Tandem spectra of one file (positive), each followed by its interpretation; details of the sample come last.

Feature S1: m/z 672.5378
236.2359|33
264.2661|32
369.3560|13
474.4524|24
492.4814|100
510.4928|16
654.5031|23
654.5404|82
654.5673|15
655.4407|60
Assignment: Fragments are those of a hexosylceramide. Mass fits HexCer 32:1;O2, C38H73NO8, as [M+H]+. Elutes at 331 s.
Fragment ions: 654.5031 = C38H70O8+•; 474.4524 = C28H60NO4+ (C10H14O4 lost); 264.2661 = C18H34N+; 236.2359 = C16H30N+

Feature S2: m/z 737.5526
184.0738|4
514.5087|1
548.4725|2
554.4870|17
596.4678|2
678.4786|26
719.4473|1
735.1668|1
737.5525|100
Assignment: Ion C40H79N2NaO6P+, likely [M+Na]+ of C40H79N2O6P; structure open. Elutes at 342 s.
Fragment ions: 737.5525 = C40H79N2NaO6P+ precursor; 678.4786 = C37H70NNaO6P+ (C3H9N lost)

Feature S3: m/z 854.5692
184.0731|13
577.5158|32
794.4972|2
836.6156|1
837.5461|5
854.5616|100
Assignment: Formula only (level 4): ion C43H85NO13P+; adduct uncertain. Elutes at 344 s.
Fragment ions: 837.5461 = C43H82O13P+ (NH3 lost); 577.5158 = C37H69O4+; 184.0731 = C5H15NO4P+

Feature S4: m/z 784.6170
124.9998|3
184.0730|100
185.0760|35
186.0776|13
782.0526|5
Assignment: Precursor ion composition C45H87NO7P+; no structure assigned. Elutes at 374 s.
Fragment ions: 184.0730 = C5H15NO4P+

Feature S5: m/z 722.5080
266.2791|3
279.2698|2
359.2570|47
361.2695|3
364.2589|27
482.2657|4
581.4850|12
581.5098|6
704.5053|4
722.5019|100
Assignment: C41H72NO7P, [M+H]+: PE O-36:6 or an isomer (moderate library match). Belongs to ether phosphatidylethanolamine. Elutes at 381 s.
Fragment ions: 364.2589 = C18H39NO4P+; 359.2570 = C23H35O3+; 279.2698 = C19H35O+

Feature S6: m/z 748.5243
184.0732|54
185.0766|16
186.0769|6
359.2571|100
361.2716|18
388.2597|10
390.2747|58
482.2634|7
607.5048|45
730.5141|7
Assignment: The ion is C43H75NO7P+. Class: Glycerophospholipids. Elutes at 386 s.
Fragment ions: 730.5141 = C43H73NO6P+ (H2O lost); 482.2634 = C25H41NO6P+; 390.2747 = C20H41NO4P+; 388.2597 = C20H39NO4P+; 361.2716 = C23H37O3+; 359.2571 = C23H35O3+; 184.0732 = C5H15NO4P+

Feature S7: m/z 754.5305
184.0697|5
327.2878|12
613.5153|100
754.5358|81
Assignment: The ion is C42H77NO8P+. Class: Glycerophospholipids. Elutes at 404 s.
Fragment ions: 754.5358 = C42H77NO8P+ precursor; 613.5153 = C40H69O4+ (C2H8NO4P lost); 327.2878 = C20H39O3+

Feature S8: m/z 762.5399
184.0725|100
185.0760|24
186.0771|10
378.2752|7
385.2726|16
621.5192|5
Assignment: Tentative composition C44H77NO7P+. Class: Glycerophospholipids. Elutes at 409 s.
Fragment ions: 378.2752 = C19H41NO4P+; 184.0725 = C5H15NO4P+

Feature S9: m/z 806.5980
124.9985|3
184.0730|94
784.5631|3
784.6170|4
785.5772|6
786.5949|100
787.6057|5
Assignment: The ion is best explained as C47H85NO7P+. Elutes at 410 s.
Fragment ions: 184.0730 = C5H15NO4P+

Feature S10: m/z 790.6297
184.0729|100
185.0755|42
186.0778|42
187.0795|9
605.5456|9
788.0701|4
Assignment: [M+H]+ of PC 36:0, C44H88NO8P (rule-based lipid annotation). Elutes at 412 s.
Fragment ions: 605.5456 = C39H73O4+ (C5H16NO4P lost); 184.0729 = C5H15NO4P+

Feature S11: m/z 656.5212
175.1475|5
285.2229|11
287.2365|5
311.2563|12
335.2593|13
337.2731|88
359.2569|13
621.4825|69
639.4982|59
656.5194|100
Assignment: Lipid: DG 18:2_20:5 (C41H66O5, [M+NH4]+). Chain lengths come from the fragments; sn-positions and double-bond positions are open. Elutes at 417 s.
Fragment ions: 656.5194 = C41H70NO5+ precursor; 639.4982 = C41H67O5+ (NH3 lost); 621.4825 = C41H65O4+ (H2O + NH3 lost); 359.2569 = C23H35O3+; 337.2731 = C21H37O3+; 335.2593 = C21H35O3+; 311.2563 = C19H35O3+; 287.2365 = C20H31O+; 285.2229 = C20H29O+; 175.1475 = C13H19+

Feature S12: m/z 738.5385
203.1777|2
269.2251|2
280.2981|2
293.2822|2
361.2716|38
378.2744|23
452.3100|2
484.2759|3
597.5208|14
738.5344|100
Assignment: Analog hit: PE O-36:5 | [M+H]+ | delta +14.0157 | +CH2. That gives C42H76NO7P ([M+H]+). Probably one more CH2 (methylated form or homolog); the site is not known. Treat the relationship as a lead only. Elutes at 417 s.
Fragment ions: 738.5344 = C42H77NO7P+ precursor; 597.5208 = C40H69O3+ (C2H8NO4P lost); 452.3100 = C22H47NO6P+; 378.2744 = C19H41NO4P+; 361.2716 = C23H37O3+; 293.2822 = C20H37O+; 280.2981 = C19H38N+; 269.2251 = C20H29+; 203.1777 = C15H23+

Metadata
Source: Homo sapiens
This injection: material: plasma; time: visit 1; clinical group: metabolic syndrome
Data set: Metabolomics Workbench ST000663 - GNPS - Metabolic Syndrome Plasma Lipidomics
